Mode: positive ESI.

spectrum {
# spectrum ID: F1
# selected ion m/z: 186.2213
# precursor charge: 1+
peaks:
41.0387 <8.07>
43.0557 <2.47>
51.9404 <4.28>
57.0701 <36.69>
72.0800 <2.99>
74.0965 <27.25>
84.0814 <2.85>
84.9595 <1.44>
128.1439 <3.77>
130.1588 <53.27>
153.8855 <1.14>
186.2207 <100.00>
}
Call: Composition C12H28N+; not identified further. Class: Organonitrogen compounds. (p = 1.00). tR 2731 s.
Fragment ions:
- 186.2207: C12H28N+ (precursor)
- 130.1588: C8H20N+
- 128.1439: C8H18N+
- 74.0965: C4H12N+
- 72.0800: C4H10N+
- 57.0701: C4H9+
- 41.0387: C3H5+

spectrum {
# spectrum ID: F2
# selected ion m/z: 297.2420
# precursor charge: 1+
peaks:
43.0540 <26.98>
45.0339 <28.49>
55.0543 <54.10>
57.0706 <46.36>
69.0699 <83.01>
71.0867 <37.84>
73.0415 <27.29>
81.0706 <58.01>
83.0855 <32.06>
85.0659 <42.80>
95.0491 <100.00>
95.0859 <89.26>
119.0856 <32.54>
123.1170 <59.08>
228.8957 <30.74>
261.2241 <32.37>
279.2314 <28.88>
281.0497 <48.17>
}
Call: Composition C18H33O3+; not identified further. (p = 1.00). tR 2723 s.
Fragment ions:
- 279.2314: C18H31O2+
- 123.1170: C9H15+
- 119.0856: C9H11+
- 95.0859: C7H11+
- 95.0491: C6H7O+
- 83.0855: C6H11+
- 81.0706: C6H9+
- 69.0699: C5H9+
- 57.0706: C4H9+
- 55.0543: C4H7+
- 45.0339: C2H5O+
- 43.0540: C3H7+

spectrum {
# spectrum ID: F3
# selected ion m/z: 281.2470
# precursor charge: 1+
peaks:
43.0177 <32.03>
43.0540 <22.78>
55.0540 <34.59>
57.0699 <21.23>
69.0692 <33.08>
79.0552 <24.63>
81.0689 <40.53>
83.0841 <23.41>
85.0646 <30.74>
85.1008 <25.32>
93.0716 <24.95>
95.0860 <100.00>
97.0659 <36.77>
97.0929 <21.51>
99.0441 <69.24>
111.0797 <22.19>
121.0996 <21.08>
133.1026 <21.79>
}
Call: Composition C18H33O2+; not identified further. (p = 1.00). tR 2725 s.
Fragment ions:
- 111.0797: C7H11O+
- 99.0441: C5H7O2+
- 95.0860: C7H11+
- 85.1008: C6H13+
- 85.0646: C5H9O+
- 81.0689: C6H9+
- 69.0692: C5H9+
- 57.0699: C4H9+
- 55.0540: C4H7+
- 43.0540: C3H7+
- 43.0177: C2H3O+

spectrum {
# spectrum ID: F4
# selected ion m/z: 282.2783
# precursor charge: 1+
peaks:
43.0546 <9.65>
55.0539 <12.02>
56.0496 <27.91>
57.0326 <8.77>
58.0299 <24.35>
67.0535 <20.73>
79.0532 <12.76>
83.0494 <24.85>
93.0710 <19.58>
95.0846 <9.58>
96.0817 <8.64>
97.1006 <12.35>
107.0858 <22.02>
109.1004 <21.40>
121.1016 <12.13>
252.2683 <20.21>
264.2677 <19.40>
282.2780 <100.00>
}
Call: Composition C18H36NO+; not identified further. (p = 0.96). tR 2706 s.
Fragment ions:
- 282.2780: C18H36NO+ (precursor)
- 264.2677: C18H34N+
- 252.2683: C17H34N+
- 121.1016: C9H13+
- 109.1004: C8H13+
- 107.0858: C8H11+
- 97.1006: C7H13+
- 95.0846: C7H11+
- 83.0494: C5H7O+
- 79.0532: C6H7+
- 67.0535: C5H7+
- 57.0326: C3H5O+
- 56.0496: C3H6N+
- 55.0539: C4H7+
- 43.0546: C3H7+

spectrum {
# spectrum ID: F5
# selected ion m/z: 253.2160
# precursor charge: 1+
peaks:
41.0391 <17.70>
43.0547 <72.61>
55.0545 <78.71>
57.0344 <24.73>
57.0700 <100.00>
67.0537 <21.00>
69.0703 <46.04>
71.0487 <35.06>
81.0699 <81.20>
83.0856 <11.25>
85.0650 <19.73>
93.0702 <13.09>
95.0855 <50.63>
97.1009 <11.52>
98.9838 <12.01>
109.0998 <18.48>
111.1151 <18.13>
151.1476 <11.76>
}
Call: Composition C16H29O2+; not identified further. (p = 0.99). tR 2730 s.
Fragment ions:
- 151.1476: C11H19+
- 97.1009: C7H13+
- 95.0855: C7H11+
- 93.0702: C7H9+
- 85.0650: C5H9O+
- 83.0856: C6H11+
- 81.0699: C6H9+
- 71.0487: C4H7O+
- 69.0703: C5H9+
- 67.0537: C5H7+
- 57.0700: C4H9+
- 55.0545: C4H7+
- 43.0547: C3H7+
- 41.0391: C3H5+

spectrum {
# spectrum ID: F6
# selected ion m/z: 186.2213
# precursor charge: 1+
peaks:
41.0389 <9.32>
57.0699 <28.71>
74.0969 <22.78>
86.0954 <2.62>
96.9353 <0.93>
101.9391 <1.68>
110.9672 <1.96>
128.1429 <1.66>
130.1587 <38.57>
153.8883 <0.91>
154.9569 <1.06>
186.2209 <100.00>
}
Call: Composition C12H28N+; not identified further. Class: Organonitrogen compounds. (p = 1.00). tR 2729 s.
Fragment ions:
- 186.2209: C12H28N+ (precursor)
- 130.1587: C8H20N+
- 128.1429: C8H18N+
- 86.0954: C5H12N+
- 74.0969: C4H12N+
- 57.0699: C4H9+
- 41.0389: C3H5+

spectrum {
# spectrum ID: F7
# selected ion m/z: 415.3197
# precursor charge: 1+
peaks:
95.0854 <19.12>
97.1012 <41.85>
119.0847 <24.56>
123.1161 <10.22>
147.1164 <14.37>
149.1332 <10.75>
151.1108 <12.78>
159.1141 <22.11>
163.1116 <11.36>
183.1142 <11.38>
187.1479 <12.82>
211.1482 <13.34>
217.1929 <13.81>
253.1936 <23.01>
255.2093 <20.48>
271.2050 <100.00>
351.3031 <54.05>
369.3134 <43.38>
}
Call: Composition C27H43O3+; not identified further. (p = 1.00). tR 2712 s.
Fragment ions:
- 369.3134: C26H41O+
- 351.3031: C26H39+
- 271.2050: C19H27O+
- 255.2093: C19H27+
- 253.1936: C19H25+
- 211.1482: C16H19+
- 187.1479: C14H19+
- 163.1116: C11H15O+
- 151.1108: C10H15O+
- 147.1164: C11H15+
- 123.1161: C9H15+
- 119.0847: C9H11+
- 97.1012: C7H13+
- 95.0854: C7H11+

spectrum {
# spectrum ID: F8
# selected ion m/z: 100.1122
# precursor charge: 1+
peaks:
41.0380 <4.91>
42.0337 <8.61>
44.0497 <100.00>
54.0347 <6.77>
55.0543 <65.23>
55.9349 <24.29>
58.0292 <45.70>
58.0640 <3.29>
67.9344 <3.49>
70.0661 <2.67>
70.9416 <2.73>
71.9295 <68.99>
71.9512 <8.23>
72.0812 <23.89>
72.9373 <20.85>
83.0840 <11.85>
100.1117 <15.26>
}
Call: C6H14N+; most likely C6H13N as [M+H]+. No structure assigned. (p = 0.96). tR 2741 s.
Possible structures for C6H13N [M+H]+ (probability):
- CC1CCCCN1, p=0.23
- 4-Methylpiperidine, CC1CCNCC1, p=0.06
- Hexamethyleneimine, C1CCCNCC1, p=0.05
- Cyclohexylamine, NC1CCCCC1, p=0.05
- none of these, p=0.61
Fragment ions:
- 100.1117: C6H14N+ (precursor)
- 72.0812: C4H10N+
- 55.0543: C4H7+
- 44.0497: C2H6N+
- 42.0337: C2H4N+
- 41.0380: C3H5+

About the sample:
Species: Homo sapiens
MS platform: 6545 Q-TOF LC/MS
Project: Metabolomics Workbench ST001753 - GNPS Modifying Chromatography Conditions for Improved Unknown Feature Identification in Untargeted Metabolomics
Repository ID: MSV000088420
